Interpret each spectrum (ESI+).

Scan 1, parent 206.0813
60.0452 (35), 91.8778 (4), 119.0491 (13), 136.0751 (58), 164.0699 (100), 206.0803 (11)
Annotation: Composition C11H12NO3+; not identified further. Retention 10.9 min.
Peak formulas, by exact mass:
- m/z 60.0452 C2H6NO+
- m/z 119.0491 C8H7O+
- m/z 136.0751 C8H10NO+
- m/z 164.0699 C9H10NO2+
- m/z 206.0803 C11H12NO3+ (precursor)

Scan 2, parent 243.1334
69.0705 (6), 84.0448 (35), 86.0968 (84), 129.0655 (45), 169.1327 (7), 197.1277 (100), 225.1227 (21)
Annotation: C11H19N2O4+; most likely C11H18N2O4 as [M+H]+. No structure assigned. Class: Carboxylic acids and derivatives. Retention 10.9 min.
Possible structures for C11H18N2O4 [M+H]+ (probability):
- 3-(5-butan-2-yl-3,6-dioxopiperazin-2-yl)propanoic acid, CCC(C)C1NC(=O)C(CCC(=O)O)NC1=O (0.07)
- PyroglutamylIsoleucine, CCC(C)C(NC(=O)C1CCC(=O)N1)C(=O)O (0.06)
- Pyroglutamylleucine, CC(C)CC(NC(=O)C1CCC(=O)N1)C(=O)O (0.05)
- other (0.82)
Peak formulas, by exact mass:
- m/z 69.0705 C5H9+
- m/z 84.0448 C4H6NO+
- m/z 86.0968 C5H12N+
- m/z 129.0655 C5H9N2O2+
- m/z 169.1327 C9H17N2O+
- m/z 197.1277 C10H17N2O2+
- m/z 225.1227 C11H17N2O3+

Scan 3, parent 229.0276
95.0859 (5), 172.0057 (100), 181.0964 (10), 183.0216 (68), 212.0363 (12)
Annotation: C8H9N2O4S+; most likely C8H8N2O4S as [M+H]+. No structure assigned. Retention 10.9 min.
Possible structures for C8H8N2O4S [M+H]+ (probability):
- NC1C(=O)N2C(C(=O)O)=C(C=O)CSC12 (0.07)
- CC(=O)c1nc(C(=O)NCC(=O)O)cs1 (in silico) (0.03)
- other (0.90)
Peak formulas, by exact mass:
- m/z 172.0057 C6H6NO3S+
- m/z 183.0216 C7H7N2O2S+

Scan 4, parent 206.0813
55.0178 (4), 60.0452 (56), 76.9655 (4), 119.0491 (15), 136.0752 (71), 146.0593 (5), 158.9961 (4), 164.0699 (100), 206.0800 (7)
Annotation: Composition C11H12NO3+; not identified further. Retention 10.9 min.
Peak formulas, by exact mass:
- m/z 55.0178 C3H3O+
- m/z 60.0452 C2H6NO+
- m/z 119.0491 C8H7O+
- m/z 136.0752 C8H10NO+
- m/z 146.0593 C9H8NO+
- m/z 164.0699 C9H10NO2+
- m/z 206.0800 C11H12NO3+ (precursor)

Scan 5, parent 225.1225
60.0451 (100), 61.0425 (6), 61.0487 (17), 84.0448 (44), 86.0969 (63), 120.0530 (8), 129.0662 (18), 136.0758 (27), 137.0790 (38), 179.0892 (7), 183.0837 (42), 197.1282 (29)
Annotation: Composition C11H17N2O3+; not identified further. Retention 10.9 min.
Peak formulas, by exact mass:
- m/z 60.0451 C2H6NO+
- m/z 84.0448 C4H6NO+
- m/z 86.0969 C5H12N+
- m/z 129.0662 C5H9N2O2+
- m/z 136.0758 C8H10NO+
- m/z 197.1282 C10H17N2O2+

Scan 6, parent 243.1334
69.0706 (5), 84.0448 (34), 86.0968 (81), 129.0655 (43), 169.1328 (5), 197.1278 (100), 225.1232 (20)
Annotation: C11H19N2O4+; most likely C11H18N2O4 as [M+H]+. No structure assigned. Class: Carboxylic acids and derivatives. Retention 10.9 min.
Possible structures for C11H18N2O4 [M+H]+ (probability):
- 3-(5-butan-2-yl-3,6-dioxopiperazin-2-yl)propanoic acid, CCC(C)C1NC(=O)C(CCC(=O)O)NC1=O (0.07)
- PyroglutamylIsoleucine, CCC(C)C(NC(=O)C1CCC(=O)N1)C(=O)O (0.06)
- Pyroglutamylleucine, CC(C)CC(NC(=O)C1CCC(=O)N1)C(=O)O (0.05)
- other (0.82)
Peak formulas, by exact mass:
- m/z 69.0706 C5H9+
- m/z 84.0448 C4H6NO+
- m/z 86.0968 C5H12N+
- m/z 129.0655 C5H9N2O2+
- m/z 169.1328 C9H17N2O+
- m/z 197.1278 C10H17N2O2+
- m/z 225.1232 C11H17N2O3+

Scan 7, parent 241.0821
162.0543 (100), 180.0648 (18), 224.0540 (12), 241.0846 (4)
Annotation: Composition C10H13N2O5+; not identified further. Retention 10.9 min.
Peak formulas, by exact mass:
- m/z 162.0543 C9H8NO2+
- m/z 180.0648 C9H10NO3+
- m/z 224.0540 C10H10NO5+

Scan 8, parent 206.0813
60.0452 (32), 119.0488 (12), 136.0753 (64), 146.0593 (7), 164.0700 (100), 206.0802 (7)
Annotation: Composition C11H12NO3+; not identified further. Retention 10.9 min.
Peak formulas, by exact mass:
- m/z 60.0452 C2H6NO+
- m/z 119.0488 C8H7O+
- m/z 136.0753 C8H10NO+
- m/z 146.0593 C9H8NO+
- m/z 164.0700 C9H10NO2+
- m/z 206.0802 C11H12NO3+ (precursor)

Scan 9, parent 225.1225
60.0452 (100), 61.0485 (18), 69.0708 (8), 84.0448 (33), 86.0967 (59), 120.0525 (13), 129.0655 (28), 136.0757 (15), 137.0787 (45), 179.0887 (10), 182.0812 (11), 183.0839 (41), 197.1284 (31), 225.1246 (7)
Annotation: Composition C11H17N2O3+; not identified further. Retention 10.9 min.
Peak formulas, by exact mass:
- m/z 60.0452 C2H6NO+
- m/z 69.0708 C5H9+
- m/z 84.0448 C4H6NO+
- m/z 86.0967 C5H12N+
- m/z 129.0655 C5H9N2O2+
- m/z 136.0757 C8H10NO+
- m/z 182.0812 C9H12NO3+
- m/z 197.1284 C10H17N2O2+
- m/z 225.1246 C11H17N2O3+ (precursor)

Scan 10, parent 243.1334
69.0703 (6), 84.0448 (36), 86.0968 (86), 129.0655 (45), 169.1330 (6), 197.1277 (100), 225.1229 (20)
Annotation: C11H19N2O4+; most likely C11H18N2O4 as [M+H]+. No structure assigned. Class: Carboxylic acids and derivatives. Retention 10.9 min.
Possible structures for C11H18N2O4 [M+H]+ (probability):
- 3-(5-butan-2-yl-3,6-dioxopiperazin-2-yl)propanoic acid, CCC(C)C1NC(=O)C(CCC(=O)O)NC1=O (0.07)
- PyroglutamylIsoleucine, CCC(C)C(NC(=O)C1CCC(=O)N1)C(=O)O (0.06)
- Pyroglutamylleucine, CC(C)CC(NC(=O)C1CCC(=O)N1)C(=O)O (0.05)
- other (0.82)
Peak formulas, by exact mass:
- m/z 69.0703 C5H9+
- m/z 84.0448 C4H6NO+
- m/z 86.0968 C5H12N+
- m/z 129.0655 C5H9N2O2+
- m/z 169.1330 C9H17N2O+
- m/z 197.1277 C10H17N2O2+
- m/z 225.1229 C11H17N2O3+

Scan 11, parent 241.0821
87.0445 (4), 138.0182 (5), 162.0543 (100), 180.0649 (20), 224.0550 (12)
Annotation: Composition C10H13N2O5+; not identified further. Retention 10.9 min.
Peak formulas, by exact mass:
- m/z 87.0445 C4H7O2+
- m/z 138.0182 C6H4NO3+
- m/z 162.0543 C9H8NO2+
- m/z 180.0649 C9H10NO3+
- m/z 224.0550 C10H10NO5+

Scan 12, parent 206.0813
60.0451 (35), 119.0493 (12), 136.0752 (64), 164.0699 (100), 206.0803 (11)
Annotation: Composition C11H12NO3+; not identified further. Retention 10.9 min.
Peak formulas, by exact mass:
- m/z 60.0451 C2H6NO+
- m/z 119.0493 C8H7O+
- m/z 136.0752 C8H10NO+
- m/z 164.0699 C9H10NO2+
- m/z 206.0803 C11H12NO3+ (precursor)

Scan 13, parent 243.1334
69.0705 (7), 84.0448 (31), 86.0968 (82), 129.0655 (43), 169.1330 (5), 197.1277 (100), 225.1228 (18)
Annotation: C11H19N2O4+; most likely C11H18N2O4 as [M+H]+. No structure assigned. Class: Carboxylic acids and derivatives. Retention 11.0 min.
Possible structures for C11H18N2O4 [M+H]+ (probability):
- 3-(5-butan-2-yl-3,6-dioxopiperazin-2-yl)propanoic acid, CCC(C)C1NC(=O)C(CCC(=O)O)NC1=O (0.07)
- PyroglutamylIsoleucine, CCC(C)C(NC(=O)C1CCC(=O)N1)C(=O)O (0.06)
- Pyroglutamylleucine, CC(C)CC(NC(=O)C1CCC(=O)N1)C(=O)O (0.05)
- other (0.82)
Peak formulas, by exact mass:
- m/z 69.0705 C5H9+
- m/z 84.0448 C4H6NO+
- m/z 86.0968 C5H12N+
- m/z 129.0655 C5H9N2O2+
- m/z 169.1330 C9H17N2O+
- m/z 197.1277 C10H17N2O2+
- m/z 225.1228 C11H17N2O3+

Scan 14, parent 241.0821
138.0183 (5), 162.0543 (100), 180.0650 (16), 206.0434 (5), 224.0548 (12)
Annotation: Composition C10H13N2O5+; not identified further. Retention 11.0 min.
Peak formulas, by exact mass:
- m/z 138.0183 C6H4NO3+
- m/z 162.0543 C9H8NO2+
- m/z 180.0650 C9H10NO3+
- m/z 206.0434 C10H8NO4+
- m/z 224.0548 C10H10NO5+

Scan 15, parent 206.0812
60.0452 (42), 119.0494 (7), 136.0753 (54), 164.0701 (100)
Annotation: Composition C11H12NO3+; not identified further. Retention 11.0 min.
Peak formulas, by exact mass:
- m/z 60.0452 C2H6NO+
- m/z 119.0494 C8H7O+
- m/z 136.0753 C8H10NO+
- m/z 164.0701 C9H10NO2+

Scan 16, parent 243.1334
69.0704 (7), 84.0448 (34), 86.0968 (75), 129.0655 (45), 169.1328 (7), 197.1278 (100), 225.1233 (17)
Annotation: C11H19N2O4+; most likely C11H18N2O4 as [M+H]+. No structure assigned. Retention 11.0 min.
Possible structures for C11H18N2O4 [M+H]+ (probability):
- 3-(5-butan-2-yl-3,6-dioxopiperazin-2-yl)propanoic acid, CCC(C)C1NC(=O)C(CCC(=O)O)NC1=O (0.07)
- PyroglutamylIsoleucine, CCC(C)C(NC(=O)C1CCC(=O)N1)C(=O)O (0.06)
- Pyroglutamylleucine, CC(C)CC(NC(=O)C1CCC(=O)N1)C(=O)O (0.05)
- other (0.82)
Peak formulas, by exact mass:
- m/z 69.0704 C5H9+
- m/z 84.0448 C4H6NO+
- m/z 86.0968 C5H12N+
- m/z 129.0655 C5H9N2O2+
- m/z 169.1328 C9H17N2O+
- m/z 197.1278 C10H17N2O2+
- m/z 225.1233 C11H17N2O3+

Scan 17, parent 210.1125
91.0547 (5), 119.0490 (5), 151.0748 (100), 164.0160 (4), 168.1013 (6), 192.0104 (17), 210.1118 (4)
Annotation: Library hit: COc1cc(CCNC(C)=O)ccc1O; C11H15NO3; [M+H]+. Retention 11.0 min.
Peak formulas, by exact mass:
- m/z 91.0547 C7H7+ benzyl/tropylium
- m/z 119.0490 C8H7O+
- m/z 151.0748 C9H11O2+ (*CCc1ccc(O)c(OC)c1)
- m/z 168.1013 C9H14NO2+
- m/z 210.1118 C11H16NO3+ (precursor)

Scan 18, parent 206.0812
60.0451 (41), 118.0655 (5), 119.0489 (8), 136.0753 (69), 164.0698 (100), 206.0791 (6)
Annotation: Composition C11H12NO3+; not identified further. Retention 11.0 min.
Peak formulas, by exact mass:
- m/z 60.0451 C2H6NO+
- m/z 118.0655 C8H8N+
- m/z 119.0489 C8H7O+
- m/z 136.0753 C8H10NO+
- m/z 164.0698 C9H10NO2+
- m/z 206.0791 C11H12NO3+ (precursor)

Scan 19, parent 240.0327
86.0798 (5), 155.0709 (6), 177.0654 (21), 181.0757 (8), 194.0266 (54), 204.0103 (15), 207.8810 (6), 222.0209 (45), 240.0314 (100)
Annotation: C10H10NO4S+; most likely C10H9NO4S as [M+H]+. No structure assigned. Retention 11.0 min.
Possible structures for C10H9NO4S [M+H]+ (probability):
- 3-(1,3-benzothiazol-2-yl)-2,3-dihydroxypropanoic acid, O=C(O)C(O)C(O)c1nc2ccccc2s1 (0.19)
- other (0.81)
Peak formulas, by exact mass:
- m/z 194.0266 C9H8NO2S+
- m/z 204.0103 C10H6NO2S+
- m/z 222.0209 C10H8NO3S+
- m/z 240.0314 C10H10NO4S+ (precursor)

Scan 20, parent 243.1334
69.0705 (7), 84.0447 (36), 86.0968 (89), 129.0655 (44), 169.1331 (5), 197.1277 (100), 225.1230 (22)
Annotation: C11H19N2O4+; most likely C11H18N2O4 as [M+H]+. No structure assigned. Class: Carboxylic acids and derivatives. Retention 11.0 min.
Possible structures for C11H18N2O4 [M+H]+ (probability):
- 3-(5-butan-2-yl-3,6-dioxopiperazin-2-yl)propanoic acid, CCC(C)C1NC(=O)C(CCC(=O)O)NC1=O (0.07)
- PyroglutamylIsoleucine, CCC(C)C(NC(=O)C1CCC(=O)N1)C(=O)O (0.06)
- Pyroglutamylleucine, CC(C)CC(NC(=O)C1CCC(=O)N1)C(=O)O (0.05)
- other (0.82)
Peak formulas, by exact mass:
- m/z 69.0705 C5H9+
- m/z 84.0447 C4H6NO+
- m/z 86.0968 C5H12N+
- m/z 129.0655 C5H9N2O2+
- m/z 169.1331 C9H17N2O+
- m/z 197.1277 C10H17N2O2+
- m/z 225.1230 C11H17N2O3+

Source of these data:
Organism or sample type: Streptomyces coelicolor
Acquired on: Diones UltiMate 3000
Preparation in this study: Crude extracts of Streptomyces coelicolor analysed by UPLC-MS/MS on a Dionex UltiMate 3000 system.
Study: Streptomyces data August 2019
Tags: Streptomyces
MassIVE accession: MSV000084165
